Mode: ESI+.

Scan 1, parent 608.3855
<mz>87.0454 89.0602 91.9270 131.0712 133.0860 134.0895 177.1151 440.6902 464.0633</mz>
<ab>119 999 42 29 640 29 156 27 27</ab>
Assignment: HO-PEG13-OH, OCCOCCOCCOCCOCCOCCOCCOCCOCCOCCOCCOCCOCCO; C26H54O14, [M+NH4]+. No standard was run. Likely class: Organooxygen compounds. Observed at 2.5 min.
Peaks: m/z 89.0602 C4H9O2+ from *CCOCCO; m/z 133.0860 C6H13O3+ from *CCOCCOCCO; m/z 177.1151 C11H15NO+•
Candidates for C26H54O14 [M+NH4]+, with the chance of each: HO-PEG13-OH, OCCOCCOCCOCCOCCOCCOCCOCCOCCOCCOCCOCCOCCO (0.97); something else (0.03)

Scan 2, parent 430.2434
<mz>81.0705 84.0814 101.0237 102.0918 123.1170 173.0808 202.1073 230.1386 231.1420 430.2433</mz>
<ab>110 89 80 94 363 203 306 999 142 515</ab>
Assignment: Ion C21H36NO8+, likely [M+H]+ of C21H35NO8; structure open. Observed at 2.5 min.
Peaks: m/z 81.0705 C6H9+; m/z 84.0814 C5H10N+; m/z 101.0237 C4H5O3+; m/z 102.0918 C5H12NO+; m/z 123.1170 C9H15+; m/z 173.0808 C8H13O4+; m/z 202.1073 C9H16NO4+; m/z 230.1386 C11H20NO4+; m/z 430.2433 C21H36NO8+ (precursor)
Candidates for C21H35NO8 [M+H]+, with the chance of each: CCOC(=O)CCC(=O)OCCN1C(C)(C)CC(OC(=O)CCC(=O)O)CC1(C)C (in silico) (0.20); something else (0.80)

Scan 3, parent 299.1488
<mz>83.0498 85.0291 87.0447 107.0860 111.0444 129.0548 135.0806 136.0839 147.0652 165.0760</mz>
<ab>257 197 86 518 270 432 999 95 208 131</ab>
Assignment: Ion C15H23O6+, likely [M+H]+ of C15H22O6; structure open. Observed at 2.6 min.
Peaks: m/z 83.0498 C5H7O+; m/z 85.0291 C4H5O2+; m/z 87.0447 C4H7O2+; m/z 107.0860 C8H11+ loss of C7H12O6; m/z 111.0444 C6H7O2+ loss of C9H16O4; m/z 129.0548 C6H9O3+ loss of C9H14O3; m/z 135.0806 C9H11O+ loss of C6H12O5; m/z 147.0652 C6H11O4+ loss of C9H12O2; m/z 165.0760 C6H13O5+ loss of C9H10O
Candidates for C15H22O6 [M+H]+, with the chance of each: Cc1ccc(C2OCC(O)C(C(O)C(O)CO)O2)cc1C (0.14); Cc1ccc(C2OC(CO)C(O)C(C(O)CO)O2)cc1C (0.08); Cc1ccc(C2OCC(O)C(C(O)C(O)CO)O2)c(C)c1 (0.06); something else (0.72)

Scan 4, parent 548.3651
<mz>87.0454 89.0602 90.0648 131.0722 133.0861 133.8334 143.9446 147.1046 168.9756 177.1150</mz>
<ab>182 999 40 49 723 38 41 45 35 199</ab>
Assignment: Ion C24H54NO12+, likely [M+NH4]+ of C24H50O12; structure open. Likely class: Organooxygen compounds. Observed at 2.7 min.
Peaks: m/z 89.0602 C4H9O2+; m/z 133.0861 C6H13O3+; m/z 177.1150 C11H15NO+•
Candidates for C24H50O12 [M+NH4]+, with the chance of each: CCOCCOCCOCCOCCOCCOCCOCCOCCOCCOCCOCCO (in silico) (0.13); something else (0.87)

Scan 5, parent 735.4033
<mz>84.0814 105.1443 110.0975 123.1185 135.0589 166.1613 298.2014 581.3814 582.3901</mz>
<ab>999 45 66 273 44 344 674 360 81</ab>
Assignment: No annotation. Observed at 2.7 min.

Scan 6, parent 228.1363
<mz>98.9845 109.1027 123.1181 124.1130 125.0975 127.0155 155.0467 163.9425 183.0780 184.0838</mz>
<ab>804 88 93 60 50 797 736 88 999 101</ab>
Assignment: Ion C8H23NO4P+, likely [M+NH4]+ of C8H19O4P; structure open. Likely class: Organic phosphoric acids and derivatives. Observed at 2.8 min.
Peaks: m/z 98.9845 H4O4P+ loss of C8H19N; m/z 127.0155 C2H8O4P+ loss of C6H15N; m/z 155.0467 C4H12O4P+ loss of C4H11N; m/z 183.0780 C6H16O4P+ loss of C2H7N
Candidates for C8H19O4P [M+NH4]+, with the chance of each: butyl diethyl phosphate, CCCCOP(=O)(OCC)OCC (0.40); diethyl 2-methylpropyl phosphate, CCOP(=O)(OCC)OCC(C)C (0.03); something else (0.57)

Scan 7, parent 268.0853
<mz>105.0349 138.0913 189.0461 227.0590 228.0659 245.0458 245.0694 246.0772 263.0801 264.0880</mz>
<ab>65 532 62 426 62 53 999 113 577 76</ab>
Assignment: Not annotated. Observed at 2.8 min.

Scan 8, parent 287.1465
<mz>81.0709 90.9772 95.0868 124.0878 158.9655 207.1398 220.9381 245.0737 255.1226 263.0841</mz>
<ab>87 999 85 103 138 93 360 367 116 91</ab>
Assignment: Unassigned. Observed at 2.8 min.

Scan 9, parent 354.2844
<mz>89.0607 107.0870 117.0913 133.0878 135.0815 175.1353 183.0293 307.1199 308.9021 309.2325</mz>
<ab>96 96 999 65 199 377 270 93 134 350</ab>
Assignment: Ion formula C17H40NO6+; adduct and structure open. Observed at 2.9 min.
Peaks: m/z 89.0607 C4H9O2+; m/z 117.0913 C6H13O2+; m/z 135.0815 C9H11O+; m/z 175.1353 C12H17N+•

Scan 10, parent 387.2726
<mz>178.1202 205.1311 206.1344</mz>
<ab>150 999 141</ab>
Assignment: Ion formula C20H36N4NaO2+; adduct and structure open. Observed at 2.9 min.
Peaks: m/z 178.1202 C9H17NNaO+; m/z 205.1311 C10H18N2NaO+ loss of C10H18N2O

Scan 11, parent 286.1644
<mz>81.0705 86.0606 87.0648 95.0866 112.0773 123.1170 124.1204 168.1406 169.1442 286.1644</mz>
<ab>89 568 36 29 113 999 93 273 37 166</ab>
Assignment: Ion C14H24NO5+, likely [M+H]+ of C14H23NO5; structure open. Observed at 3.0 min.
Peaks: m/z 81.0705 C6H9+; m/z 86.0606 C4H8NO+; m/z 123.1170 C9H15+ loss of C5H9NO5; m/z 286.1644 C14H24NO5+ (precursor)
Candidates for C14H23NO5 [M+H]+, with the chance of each: CC1(C)CC(OC(=O)CCC(=O)O)CC(C)(C)N1C=O (in silico) (0.21); something else (0.79)

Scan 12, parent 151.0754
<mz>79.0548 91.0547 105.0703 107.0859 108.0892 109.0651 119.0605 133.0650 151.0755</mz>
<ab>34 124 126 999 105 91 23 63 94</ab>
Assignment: Ion C9H11O2+, likely [M+H]+ of C9H10O2; structure open. Likely class: Benzene and substituted derivatives. Observed at 3.7 min.
Peaks: m/z 91.0547 C7H7+ loss of C2H4O2; m/z 105.0703 C8H9+ loss of CH2O2; m/z 107.0859 C8H11+ loss of CO2; m/z 109.0651 C7H9O+ loss of C2H2O; m/z 133.0650 C9H9O+ loss of H2O; m/z 151.0755 C9H11O2+ (precursor)
Candidates for C9H10O2 [M+H]+, with the chance of each: 3,4-Dimethylbenzoic acid, Cc1ccc(C(=O)O)cc1C (0.23); Hydrocinnamic acid, O=C(O)CCc1ccccc1 (0.09); 3,5-dimethylbenzoic acid, Cc1cc(C)cc(C(=O)O)c1 (0.08); 2,3-dimethylbenzoic acid, Cc1cccc(C(=O)O)c1C (0.07); 2,4-dimethylbenzoic acid, Cc1ccc(C(=O)O)c(C)c1 (0.05); something else (0.48)

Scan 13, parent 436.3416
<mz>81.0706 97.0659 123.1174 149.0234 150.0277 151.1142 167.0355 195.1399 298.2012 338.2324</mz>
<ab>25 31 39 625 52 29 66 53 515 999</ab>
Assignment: Ion formula C26H46NO4+; adduct and structure open. Likely class: Benzene and substituted derivatives. Observed at 3.7 min.
Peaks: m/z 149.0234 C8H5O3+; m/z 298.2012 C16H28NO4+ loss of C10H18; m/z 338.2324 C19H32NO4+ loss of C7H14

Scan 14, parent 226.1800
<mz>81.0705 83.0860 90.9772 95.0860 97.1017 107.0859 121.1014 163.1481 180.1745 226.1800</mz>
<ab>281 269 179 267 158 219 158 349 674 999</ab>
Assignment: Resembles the [M+H-H2O]+ spectrum of Brassylic acid (O=C(O)CCCCCCCCCCCC(=O)O, m/z 227.1642); the precursor differs by +HN -O. (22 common, 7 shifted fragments) That gives C13H24NO2+. Treat the relationship as a lead only. Observed at 3.7 min.
Peaks: m/z 81.0705 C6H9+ loss of C7H15NO2; m/z 83.0860 C6H11+ loss of C7H13NO2; m/z 95.0860 C7H11+ loss of C6H13NO2; m/z 97.1017 C7H13+ loss of C6H11NO2; m/z 107.0859 C8H11+ loss of C5H13NO2; m/z 121.1014 C9H13+ loss of C4H11NO2; m/z 163.1481 C12H19+ loss of CH5NO2; m/z 180.1745 C12H22N+ loss of CH2O2; m/z 226.1800 C13H24NO2+ (precursor)

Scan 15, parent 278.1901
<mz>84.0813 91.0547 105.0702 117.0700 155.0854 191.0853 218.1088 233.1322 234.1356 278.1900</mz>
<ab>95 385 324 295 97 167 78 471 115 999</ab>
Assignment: Neutral formula C20H23N ([M+H]+); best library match Amitriptyline, SMILES CN(C)CCC=C1c2ccccc2CCc2ccccc21. (Benzenoids > Dibenzocycloheptenes). Observed at 3.7 min.
Peaks: m/z 84.0813 C5H10N+ loss of C15H14; m/z 91.0547 C7H7+ benzyl/tropylium; m/z 105.0702 C8H9+ loss of C12H15N; m/z 117.0700 C9H9+ loss of C11H15N; m/z 155.0854 C12H11+ loss of C8H13N; m/z 191.0853 C15H11+ loss of C5H13N; m/z 218.1088 C17H14+•; m/z 233.1322 C18H17+ loss of C2H7N; m/z 278.1900 C20H24N+ (precursor)

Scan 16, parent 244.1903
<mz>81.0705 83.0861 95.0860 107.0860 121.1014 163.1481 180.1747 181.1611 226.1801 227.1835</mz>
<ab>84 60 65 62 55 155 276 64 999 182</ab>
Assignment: Ion C13H26NO3+, likely [M+H]+ of C13H25NO3; structure open. Observed at 3.8 min.
Peaks: m/z 81.0705 C6H9+ loss of C7H17NO3; m/z 83.0861 C6H11+ loss of C7H15NO3; m/z 95.0860 C7H11+ loss of C6H15NO3; m/z 107.0860 C8H11+ loss of C5H15NO3; m/z 121.1014 C9H13+ loss of C4H13NO3; m/z 163.1481 C12H19+ loss of CH7NO3; m/z 180.1747 C12H22N+ loss of CH2O2 + H2O; m/z 226.1801 C13H24NO2+ loss of H2O
Candidates for C13H25NO3 [M+H]+, with the chance of each: 13-amino-13-oxotridecanoic acid, NC(=O)CCCCCCCCCCCC(=O)O (in silico) (0.21); something else (0.79)

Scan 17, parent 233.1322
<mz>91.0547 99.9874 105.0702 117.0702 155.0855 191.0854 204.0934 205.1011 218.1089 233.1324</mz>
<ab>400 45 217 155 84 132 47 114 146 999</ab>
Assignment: Ion formula C18H17+; adduct and structure open. Observed at 3.8 min.
Peaks: m/z 91.0547 C7H7+ loss of C11H10; m/z 105.0702 C8H9+ loss of C10H8; m/z 117.0702 C9H9+ loss of C9H8; m/z 155.0855 C12H11+ loss of C6H6; m/z 191.0854 C15H11+ loss of C3H6; m/z 204.0934 C16H12+•; m/z 205.1011 C16H13+ loss of C2H4; m/z 218.1089 C17H14+•; m/z 233.1324 C18H17+ (precursor)

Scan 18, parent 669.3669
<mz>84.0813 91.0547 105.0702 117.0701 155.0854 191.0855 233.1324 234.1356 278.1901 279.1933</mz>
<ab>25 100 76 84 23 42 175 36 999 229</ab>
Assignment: Ion formula C42H50N2NaO4+; adduct and structure open. Observed at 3.8 min.
Peaks: m/z 91.0547 C7H7+; m/z 105.0702 C8H9+; m/z 117.0701 C9H9+; m/z 191.0855 C15H11+; m/z 233.1324 C18H17+; m/z 278.1901 C20H24N+
Candidates for C21H25NO2 [2M+Na]+, with the chance of each: CN(C)CCCC1(OC=O)c2ccccc2CCc2ccccc21 (in silico) (0.15); something else (0.85)

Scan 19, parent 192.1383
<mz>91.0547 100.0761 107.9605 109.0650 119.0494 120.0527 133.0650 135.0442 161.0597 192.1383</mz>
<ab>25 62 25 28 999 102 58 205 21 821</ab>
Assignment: Ion formula C12H18NO+; adduct and structure open. Likely class: Benzene and substituted derivatives. Observed at 3.9 min.
Peaks: m/z 100.0761 C5H10NO+ loss of C7H8; m/z 119.0494 C8H7O+ loss of C4H11N; m/z 133.0650 C9H9O+ loss of C3H9N; m/z 192.1383 C12H18NO+ (precursor)

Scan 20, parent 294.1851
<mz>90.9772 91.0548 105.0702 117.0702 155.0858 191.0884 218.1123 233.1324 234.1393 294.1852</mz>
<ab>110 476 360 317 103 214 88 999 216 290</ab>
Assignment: Ion formula C20H24NO+; adduct and structure open. Likely class: Dibenzocycloheptenes. Observed at 3.9 min.
Peaks: m/z 91.0548 C7H7+; m/z 105.0702 C8H9+ loss of C12H15NO; m/z 117.0702 C9H9+ loss of C11H15NO; m/z 155.0858 C12H11+ loss of C8H13NO; m/z 233.1324 C18H17+ loss of C2H7NO; m/z 294.1852 C20H24NO+ (precursor)

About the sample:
Listed for the study as a whole: Homo sapiens, environmental samples
Mass spectrometer: Orbitrap (Q-Exactive)
Preparation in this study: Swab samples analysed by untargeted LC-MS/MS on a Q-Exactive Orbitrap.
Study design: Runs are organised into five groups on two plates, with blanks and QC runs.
Material: swab
